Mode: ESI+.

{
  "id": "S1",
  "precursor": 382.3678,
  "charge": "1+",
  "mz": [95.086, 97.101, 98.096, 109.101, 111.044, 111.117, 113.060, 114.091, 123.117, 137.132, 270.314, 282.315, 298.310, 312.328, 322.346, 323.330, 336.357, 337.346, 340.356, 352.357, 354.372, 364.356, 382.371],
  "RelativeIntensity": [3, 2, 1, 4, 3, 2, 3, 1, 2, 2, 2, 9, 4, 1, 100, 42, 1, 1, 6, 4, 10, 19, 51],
  "annotation": ["", "", "", "", "", "", "", "", "", "", "", "C19H40N+", "", "", "C22H44N+ loss of C2H4O2", "C22H43O+ loss of C2H5NO", "", "", "C22H46NO+ loss of C2H2O", "C23H46NO+ loss of CH2O", "C23H48NO+ loss of CO", "C24H46NO+ loss of H2O", "C24H48NO2+ precursor"]
}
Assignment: Ion C24H48NO2+, likely [M+H]+ of C24H47NO2; structure open. (p = 0.94). Elutes at 38.8 min.

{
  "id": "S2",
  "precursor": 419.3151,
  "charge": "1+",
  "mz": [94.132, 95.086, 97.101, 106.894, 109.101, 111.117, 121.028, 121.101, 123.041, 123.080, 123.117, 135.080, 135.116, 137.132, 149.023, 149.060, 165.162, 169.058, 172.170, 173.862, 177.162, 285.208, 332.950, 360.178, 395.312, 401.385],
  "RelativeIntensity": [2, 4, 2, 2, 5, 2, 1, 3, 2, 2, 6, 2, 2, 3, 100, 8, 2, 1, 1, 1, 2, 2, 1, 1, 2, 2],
  "annotation": ["", "", "", "", "C8H13+", "", "", "", "", "", "C9H15+", "", "", "", "C8H5O3+", "C9H9O2+", "", "", "", "", "", "", "", "", "", ""]
}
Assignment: Ion C26H43O4+, likely [M+H]+ of C26H42O4; structure open. (p = 0.94). Elutes at 42.8 min.
Ranked candidates for C26H42O4 [M+H]+: Diisononyl phthalate, CC(C)CCCCCCOC(=O)c1ccccc1C(=O)OCCCCCCC(C)C 0.30; Octyl decyl phthalate, CCCCCCCCCCOC(=O)c1ccccc1C(=O)OCCCCCCCC 0.03; Dinonyl phthalate, CCCCCCCCCOC(=O)c1ccccc1C(=O)OCCCCCCCCC 0.03; something else 0.64

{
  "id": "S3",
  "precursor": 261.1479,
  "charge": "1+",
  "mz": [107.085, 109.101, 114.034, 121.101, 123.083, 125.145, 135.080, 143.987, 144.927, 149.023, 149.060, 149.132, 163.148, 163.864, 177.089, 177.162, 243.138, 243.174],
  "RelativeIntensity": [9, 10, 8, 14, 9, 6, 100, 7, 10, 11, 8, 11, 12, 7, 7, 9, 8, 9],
  "annotation": ["C8H11+", "C8H13+", "", "C9H13+", "", "", "C9H11O+", "", "", "C8H5O3+", "C9H9O2+", "C11H17+", "C12H19+ loss of C4H2O3", "", "C11H13O2+ loss of C5H8O", "C13H21+ loss of C3O3", "C16H19O2+ loss of H2O", ""]
}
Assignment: Composition C16H21O3+; not identified further. (p = 0.99). Elutes at 34.9 min.

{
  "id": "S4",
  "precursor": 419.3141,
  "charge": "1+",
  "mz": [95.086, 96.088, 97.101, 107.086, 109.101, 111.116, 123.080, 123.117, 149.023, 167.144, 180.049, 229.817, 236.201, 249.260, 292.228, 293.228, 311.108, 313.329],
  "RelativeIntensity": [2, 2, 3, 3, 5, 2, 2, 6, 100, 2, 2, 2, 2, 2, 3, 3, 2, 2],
  "annotation": ["", "", "", "", "C8H13+", "", "", "C9H15+", "C8H5O3+", "", "", "", "", "", "", "", "", ""]
}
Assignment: Ion C26H43O4+, likely [M+H]+ of C26H42O4; structure open. Class: Benzene and substituted derivatives. (p = 0.95). Elutes at 41.8 min.
Ranked candidates for C26H42O4 [M+H]+: Diisononyl phthalate, CC(C)CCCCCCOC(=O)c1ccccc1C(=O)OCCCCCCC(C)C 0.30; Octyl decyl phthalate, CCCCCCCCCCOC(=O)c1ccccc1C(=O)OCCCCCCCC 0.03; Dinonyl phthalate, CCCCCCCCCOC(=O)c1ccccc1C(=O)OCCCCCCCCC 0.03; something else 0.64

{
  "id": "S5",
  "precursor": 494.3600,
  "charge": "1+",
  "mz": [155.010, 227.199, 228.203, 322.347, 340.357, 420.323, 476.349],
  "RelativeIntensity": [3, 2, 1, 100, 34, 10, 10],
  "annotation": ["", "", "", "C22H44N+", "C22H46NO+", "C22H47NO4P+ loss of C3H6O2", "C25H51NO5P+ loss of H2O"]
}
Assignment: Lipid LPE O-20:1 (C25H52NO6P, [M+H]+); chains and positions are not fixed. (p = 0.91). Elutes at 35.3 min.

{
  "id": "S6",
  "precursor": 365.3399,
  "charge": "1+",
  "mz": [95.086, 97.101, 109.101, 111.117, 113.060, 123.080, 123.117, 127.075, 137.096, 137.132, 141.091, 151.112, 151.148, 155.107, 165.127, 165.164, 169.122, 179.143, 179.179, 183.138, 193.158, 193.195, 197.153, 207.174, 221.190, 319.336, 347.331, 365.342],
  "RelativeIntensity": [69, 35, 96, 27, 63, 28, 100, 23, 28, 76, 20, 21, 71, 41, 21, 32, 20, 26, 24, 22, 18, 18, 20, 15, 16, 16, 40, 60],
  "annotation": ["C7H11+", "C7H13+", "C8H13+", "C8H15+", "C6H9O2+", "C8H11O+", "C9H15+", "C7H11O2+", "C9H13O+", "C10H17+", "C8H13O2+", "C10H15O+", "C11H19+", "C9H15O2+", "C11H17O+", "C12H21+", "C10H17O2+", "C12H19O+", "C13H23+", "C11H19O2+", "C13H21O+", "C14H25+", "C12H21O2+", "C14H23O+", "C15H25O+", "C23H43+ loss of CH2O2", "C24H43O+ loss of H2O", "C24H45O2+ precursor"]
}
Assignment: Composition C24H45O2+; not identified further. (p = 0.96). Elutes at 40.4 min.

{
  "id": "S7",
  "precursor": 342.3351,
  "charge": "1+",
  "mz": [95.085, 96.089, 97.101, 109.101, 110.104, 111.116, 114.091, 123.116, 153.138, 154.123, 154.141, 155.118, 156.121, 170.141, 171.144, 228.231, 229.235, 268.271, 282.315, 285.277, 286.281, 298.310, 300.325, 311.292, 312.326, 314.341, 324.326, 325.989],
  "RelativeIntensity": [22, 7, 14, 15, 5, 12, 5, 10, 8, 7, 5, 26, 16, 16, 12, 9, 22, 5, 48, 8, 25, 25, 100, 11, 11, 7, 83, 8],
  "annotation": ["C7H11+", "", "C7H13+", "C8H13+", "", "C8H15+", "C6H12NO+", "C9H15+", "", "C9H16NO+", "", "", "", "", "", "C14H30NO+", "", "", "C19H40N+ loss of C2H4O2", "C18H37O2+ loss of C3H7N", "", "C19H40NO+ loss of C2H4O", "C19H42NO+ loss of C2H2O", "C20H39O2+ loss of CH5N", "C20H42NO+ loss of CH2O", "C20H44NO+ loss of CO", "C21H42NO+ loss of H2O", ""]
}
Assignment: Ion C21H44NO2+, likely [M+H]+ of C21H43NO2; structure open. (p = 0.93). Elutes at 32.3 min.

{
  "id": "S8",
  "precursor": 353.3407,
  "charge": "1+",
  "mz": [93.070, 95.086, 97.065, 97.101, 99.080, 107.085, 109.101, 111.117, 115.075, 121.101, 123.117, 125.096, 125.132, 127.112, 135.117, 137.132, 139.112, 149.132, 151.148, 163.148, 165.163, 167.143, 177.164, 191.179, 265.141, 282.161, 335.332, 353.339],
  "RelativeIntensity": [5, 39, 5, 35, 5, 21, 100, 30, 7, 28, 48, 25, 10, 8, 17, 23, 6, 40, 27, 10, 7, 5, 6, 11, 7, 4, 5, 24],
  "annotation": ["C7H9+", "C7H11+", "C6H9O+", "C7H13+", "C6H11O+", "C8H11+", "C8H13+", "C8H15+", "C6H11O2+", "C9H13+", "C9H15+", "C8H13O+", "C9H17+", "C8H15O+", "C10H15+", "C10H17+", "C9H15O+", "C11H17+", "C11H19+", "C12H19+", "C12H21+", "C11H19O+", "C13H21+", "C14H23+", "", "", "C23H43O+ loss of H2O", "C23H45O2+ precursor"]
}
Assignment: Ion C23H45O2+, likely [M+H]+ of C23H44O2; structure open. (p = 0.91). Elutes at 35.5 min.

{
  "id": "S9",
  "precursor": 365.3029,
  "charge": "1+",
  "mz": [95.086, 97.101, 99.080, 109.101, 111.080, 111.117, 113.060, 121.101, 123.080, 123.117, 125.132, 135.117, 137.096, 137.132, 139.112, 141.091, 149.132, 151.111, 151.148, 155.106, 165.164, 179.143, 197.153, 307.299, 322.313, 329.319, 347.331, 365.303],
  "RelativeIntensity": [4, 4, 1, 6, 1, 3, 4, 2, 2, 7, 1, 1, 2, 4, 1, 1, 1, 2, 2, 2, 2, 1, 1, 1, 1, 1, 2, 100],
  "annotation": ["C7H11+", "C7H13+", "C6H11O+", "C8H13+", "C7H11O+", "C8H15+", "C6H9O2+", "C9H13+", "C8H11O+", "C9H15+", "C9H17+", "C10H15+", "C9H13O+", "C10H17+", "C9H15O+", "C8H13O2+", "C11H17+", "C10H15O+", "C11H19+", "C9H15O2+", "C12H21+", "C12H19O+", "C12H21O2+", "C21H39O+ loss of C2H2O2", "", "", "", "C23H41O3+ precursor"]
}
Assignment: Best ion formula, uncertain: C23H41O3+. (p = 0.77). Elutes at 37.2 min.

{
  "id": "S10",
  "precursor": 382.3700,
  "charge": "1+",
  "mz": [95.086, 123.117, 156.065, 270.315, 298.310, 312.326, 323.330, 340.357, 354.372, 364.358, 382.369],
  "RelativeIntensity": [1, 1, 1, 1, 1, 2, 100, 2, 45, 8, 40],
  "annotation": ["", "", "", "", "", "", "C22H43O+ loss of C2H5NO", "", "C23H48NO+ loss of CO", "C24H46NO+ loss of H2O", "C24H48NO2+ precursor"]
}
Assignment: Ion C24H48NO2+, likely [M+H]+ of C24H47NO2; structure open. (p = 0.94). Elutes at 39.9 min.

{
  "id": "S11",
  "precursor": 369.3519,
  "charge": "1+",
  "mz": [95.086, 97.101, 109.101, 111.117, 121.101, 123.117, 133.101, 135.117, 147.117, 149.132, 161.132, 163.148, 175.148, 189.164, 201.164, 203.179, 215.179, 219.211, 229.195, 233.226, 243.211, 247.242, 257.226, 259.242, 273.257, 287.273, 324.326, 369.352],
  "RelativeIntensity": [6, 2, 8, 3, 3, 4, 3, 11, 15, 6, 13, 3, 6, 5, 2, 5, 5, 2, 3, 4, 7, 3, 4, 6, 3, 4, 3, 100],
  "annotation": ["C7H11+", "C7H13+", "C8H13+", "C8H15+", "C9H13+", "C9H15+", "C10H13+", "C10H15+", "C11H15+", "C11H17+", "C12H17+", "C12H19+", "C13H19+", "C14H21+", "C15H21+", "C15H23+", "C16H23+", "C16H27+", "C17H25+", "C17H29+", "C18H27+", "C18H31+", "C19H29+", "C19H31+", "C20H33+ loss of C7H12", "C21H35+ loss of C6H10", "", "C27H45+ precursor"]
}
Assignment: Composition C27H45+; not identified further. (p = 1.00). Elutes at 37.2 min.

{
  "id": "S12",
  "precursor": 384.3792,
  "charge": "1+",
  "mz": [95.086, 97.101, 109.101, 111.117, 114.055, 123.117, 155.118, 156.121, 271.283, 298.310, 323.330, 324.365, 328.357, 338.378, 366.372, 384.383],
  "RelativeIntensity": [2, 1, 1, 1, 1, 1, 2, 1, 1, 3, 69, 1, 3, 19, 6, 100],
  "annotation": ["", "", "", "", "", "", "", "", "", "", "C22H43O+ loss of C2H7NO", "", "", "C23H48N+ loss of CH2O2", "C24H48NO+ loss of H2O", "C24H50NO2+ precursor"]
}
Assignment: Ion C24H50NO2+, likely [M+H]+ of C24H49NO2; structure open. (p = 0.96). Elutes at 42.2 min.

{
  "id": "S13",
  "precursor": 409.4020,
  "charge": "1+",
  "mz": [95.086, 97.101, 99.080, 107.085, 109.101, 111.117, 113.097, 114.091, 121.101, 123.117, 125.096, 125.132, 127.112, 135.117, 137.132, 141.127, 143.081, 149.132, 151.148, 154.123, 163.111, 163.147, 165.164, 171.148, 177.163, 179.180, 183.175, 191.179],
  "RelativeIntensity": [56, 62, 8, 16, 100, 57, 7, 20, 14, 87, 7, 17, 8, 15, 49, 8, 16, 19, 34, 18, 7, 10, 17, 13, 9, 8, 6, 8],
  "annotation": ["C7H11+", "C7H13+", "C6H11O+", "C8H11+", "C8H13+", "C8H15+", "C7H13O+", "", "C9H13+", "C9H15+", "C8H13O+", "C9H17+", "C8H15O+", "C10H15+", "C10H17+", "C9H17O+", "", "C11H17+", "C11H19+", "", "", "C12H19+", "C12H21+", "", "C13H21+", "C13H23+", "C12H23O+", "C14H23+"]
}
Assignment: Ion C27H53O2+, likely [M+H]+ of C27H52O2; structure open. (p = 0.93). Elutes at 38.1 min.

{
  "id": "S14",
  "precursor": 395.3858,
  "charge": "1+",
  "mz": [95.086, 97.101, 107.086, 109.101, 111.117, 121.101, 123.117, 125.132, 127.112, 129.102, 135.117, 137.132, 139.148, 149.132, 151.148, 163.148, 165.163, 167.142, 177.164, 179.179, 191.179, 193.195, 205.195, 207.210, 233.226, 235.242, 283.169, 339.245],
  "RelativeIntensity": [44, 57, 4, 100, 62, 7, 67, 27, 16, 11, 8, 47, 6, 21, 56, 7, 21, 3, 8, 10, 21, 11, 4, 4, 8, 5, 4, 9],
  "annotation": ["C7H11+", "C7H13+", "C8H11+", "C8H13+", "C8H15+", "C9H13+", "C9H15+", "C9H17+", "C8H15O+", "", "C10H15+", "C10H17+", "C10H19+", "C11H17+", "C11H19+", "C12H19+", "C12H21+", "", "C13H21+", "C13H23+", "C14H23+", "C14H25+", "", "", "", "C17H31+", "", ""]
}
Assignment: Formula only (level 4): C26H50O2, [M+H]+. Elutes at 32.8 min.

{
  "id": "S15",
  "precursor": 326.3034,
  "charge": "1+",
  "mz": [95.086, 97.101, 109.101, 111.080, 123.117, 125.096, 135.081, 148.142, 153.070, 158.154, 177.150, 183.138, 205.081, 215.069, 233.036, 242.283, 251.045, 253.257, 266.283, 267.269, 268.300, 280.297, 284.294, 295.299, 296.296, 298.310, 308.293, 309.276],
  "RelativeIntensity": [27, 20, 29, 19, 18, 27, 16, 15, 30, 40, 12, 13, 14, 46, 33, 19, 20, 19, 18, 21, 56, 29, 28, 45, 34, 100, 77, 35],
  "annotation": ["C7H11+", "C7H13+", "C8H13+", "C7H11O+", "C9H15+", "C8H13O+", "C9H11O+", "", "", "C9H20NO+", "", "C11H19O2+", "", "", "", "C16H36N+ loss of C4H4O2", "", "", "C18H36N+ loss of C2H4O2", "C18H35O+ loss of C2H5NO", "C18H38N+ loss of C2H2O2", "C19H38N+ loss of CH2O2", "C18H38NO+ loss of C2H2O", "", "C19H38NO+ loss of CH2O", "C19H40NO+ loss of CO", "C20H38NO+ loss of H2O", "C20H37O2+ loss of NH3"]
}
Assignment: Ion C20H40NO2+, likely [M+H]+ of C20H39NO2; structure open. (p = 0.86). Elutes at 31.4 min.
Ranked candidates for C20H39NO2 [M+H]+: CCCCCCCCCCCCCCCCCCNC(=O)C=O (in silico) 0.12; N-(2-oxoethyl)octadecanamide, CCCCCCCCCCCCCCCCCC(=O)NCC=O 0.09; something else 0.79

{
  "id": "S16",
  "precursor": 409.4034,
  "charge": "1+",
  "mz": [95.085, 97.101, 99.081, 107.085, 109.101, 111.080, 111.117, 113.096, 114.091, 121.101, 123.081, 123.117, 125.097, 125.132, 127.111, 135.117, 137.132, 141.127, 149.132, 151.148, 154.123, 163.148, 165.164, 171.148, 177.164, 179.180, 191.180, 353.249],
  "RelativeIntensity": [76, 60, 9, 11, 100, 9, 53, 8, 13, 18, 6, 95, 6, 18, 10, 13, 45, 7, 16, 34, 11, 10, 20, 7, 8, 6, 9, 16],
  "annotation": ["C7H11+", "C7H13+", "C6H11O+", "C8H11+", "C8H13+", "C7H11O+", "C8H15+", "C7H13O+", "", "C9H13+", "C8H11O+", "C9H15+", "C8H13O+", "C9H17+", "C8H15O+", "C10H15+", "C10H17+", "C9H17O+", "C11H17+", "C11H19+", "", "C12H19+", "C12H21+", "", "C13H21+", "C13H23+", "C14H23+", ""]
}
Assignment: Ion C27H53O2+, likely [M+H]+ of C27H52O2; structure open. (p = 0.94). Elutes at 39.2 min.

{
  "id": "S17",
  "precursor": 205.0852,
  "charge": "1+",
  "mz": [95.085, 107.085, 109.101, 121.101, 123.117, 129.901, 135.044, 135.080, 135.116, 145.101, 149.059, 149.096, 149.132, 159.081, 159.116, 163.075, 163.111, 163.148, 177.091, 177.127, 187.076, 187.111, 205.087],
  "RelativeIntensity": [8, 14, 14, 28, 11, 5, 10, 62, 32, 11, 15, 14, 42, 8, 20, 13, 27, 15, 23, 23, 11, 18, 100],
  "annotation": ["", "C8H11+ loss of C4H2O3", "", "C9H13+ loss of C3O3", "", "", "C8H7O2+ loss of C4H6O", "C9H11O+ loss of C3H2O2", "", "", "C9H9O2+ loss of C3H4O", "C10H13O+ loss of C2O2", "", "C11H11O+ loss of CH2O2", "", "C10H11O2+ loss of C2H2O", "", "", "C11H13O2+ loss of CO", "", "C12H11O2+ loss of H2O", "", "C12H13O3+ precursor"]
}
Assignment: Composition C12H13O3+; not identified further. (p = 0.94). Elutes at 30.6 min.

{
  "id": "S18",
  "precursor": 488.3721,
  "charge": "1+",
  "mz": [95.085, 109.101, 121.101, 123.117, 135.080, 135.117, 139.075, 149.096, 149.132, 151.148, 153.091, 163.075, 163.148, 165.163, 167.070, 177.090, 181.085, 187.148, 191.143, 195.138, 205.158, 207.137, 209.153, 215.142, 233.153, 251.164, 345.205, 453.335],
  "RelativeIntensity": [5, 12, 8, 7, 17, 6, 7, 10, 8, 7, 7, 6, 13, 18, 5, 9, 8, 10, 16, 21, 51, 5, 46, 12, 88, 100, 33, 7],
  "annotation": ["C7H11+", "C8H13+", "C9H13+", "C9H15+", "C9H11O+", "C10H15+", "C8H11O2+", "C10H13O+", "C11H17+", "C11H19+", "C9H13O2+", "C10H11O2+", "C12H19+", "C12H21+", "C9H11O3+", "C11H13O2+", "C10H13O3+", "C14H19+", "C13H19O+", "C12H19O2+", "C14H21O+", "C13H19O2+", "C13H21O2+", "C15H19O+", "C15H21O2+", "C15H23O3+", "C21H29O4+", "C30H45O3+ loss of H2O + NH3"]
}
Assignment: Ion C30H50NO4+, likely [M+NH4]+ of C30H46O4; structure open. (p = 0.98). Elutes at 35.2 min.

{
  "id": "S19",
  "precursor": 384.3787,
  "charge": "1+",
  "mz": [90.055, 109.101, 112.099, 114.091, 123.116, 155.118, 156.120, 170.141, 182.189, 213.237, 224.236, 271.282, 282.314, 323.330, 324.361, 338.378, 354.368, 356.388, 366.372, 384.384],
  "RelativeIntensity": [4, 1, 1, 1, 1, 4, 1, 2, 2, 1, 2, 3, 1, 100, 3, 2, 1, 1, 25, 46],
  "annotation": ["", "", "", "", "", "", "", "", "", "", "", "", "", "C22H43O+ loss of C2H7NO", "", "", "", "", "C24H48NO+ loss of H2O", "C24H50NO2+ precursor"]
}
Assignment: Ion C24H50NO2+, likely [M+H]+ of C24H49NO2; structure open. (p = 0.94). Elutes at 43.2 min.

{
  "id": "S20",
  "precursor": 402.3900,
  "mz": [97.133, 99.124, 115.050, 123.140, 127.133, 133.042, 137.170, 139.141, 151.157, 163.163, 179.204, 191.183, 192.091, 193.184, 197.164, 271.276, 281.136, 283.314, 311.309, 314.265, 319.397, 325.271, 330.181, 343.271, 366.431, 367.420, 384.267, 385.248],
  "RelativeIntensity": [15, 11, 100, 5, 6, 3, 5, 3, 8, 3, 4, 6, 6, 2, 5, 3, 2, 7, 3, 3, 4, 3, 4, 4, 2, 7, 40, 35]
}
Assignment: No confident match or formula. Elutes at 41.2 min.

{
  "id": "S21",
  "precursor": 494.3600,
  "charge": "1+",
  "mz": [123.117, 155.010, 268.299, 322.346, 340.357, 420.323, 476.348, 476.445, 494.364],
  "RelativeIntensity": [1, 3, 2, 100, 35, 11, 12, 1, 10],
  "annotation": ["", "", "", "C22H44N+", "C22H46NO+", "C22H47NO4P+ loss of C3H6O2", "C25H51NO5P+ loss of H2O", "", "C25H53NO6P+ precursor"]
}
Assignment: Lipid LPE O-20:1 (C25H52NO6P, [M+H]+); chains and positions are not fixed. (p = 0.91). Elutes at 36.6 min.

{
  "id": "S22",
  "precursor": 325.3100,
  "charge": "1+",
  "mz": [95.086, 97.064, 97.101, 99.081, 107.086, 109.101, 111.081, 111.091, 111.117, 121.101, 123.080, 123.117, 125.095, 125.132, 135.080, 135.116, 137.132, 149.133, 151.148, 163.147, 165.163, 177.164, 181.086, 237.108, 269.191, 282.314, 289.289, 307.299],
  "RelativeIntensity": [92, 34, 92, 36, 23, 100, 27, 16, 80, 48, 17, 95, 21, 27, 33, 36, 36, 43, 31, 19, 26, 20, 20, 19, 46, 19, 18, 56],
  "annotation": ["C7H11+", "C6H9O+", "C7H13+", "C6H11O+", "C8H11+", "C8H13+", "C7H11O+", "", "C8H15+", "C9H13+", "C8H11O+", "C9H15+", "C8H13O+", "C9H17+", "", "C10H15+", "C10H17+", "C11H17+", "C11H19+", "C12H19+", "C12H21+", "C13H21+", "", "", "", "", "C21H37+ loss of 2 H2O", "C21H39O+ loss of H2O"]
}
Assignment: Ion C21H41O2+, likely [M+H]+ of C21H40O2; structure open. (p = 0.87). Elutes at 32.1 min.

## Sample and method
Species: Homo sapiens
Acquired on: LTQ Orbitrap Velos
Material: primary lung fibroblasts
Method: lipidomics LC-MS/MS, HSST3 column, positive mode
Time: 24 h
Treatment: icMERS-CoV infection
Title: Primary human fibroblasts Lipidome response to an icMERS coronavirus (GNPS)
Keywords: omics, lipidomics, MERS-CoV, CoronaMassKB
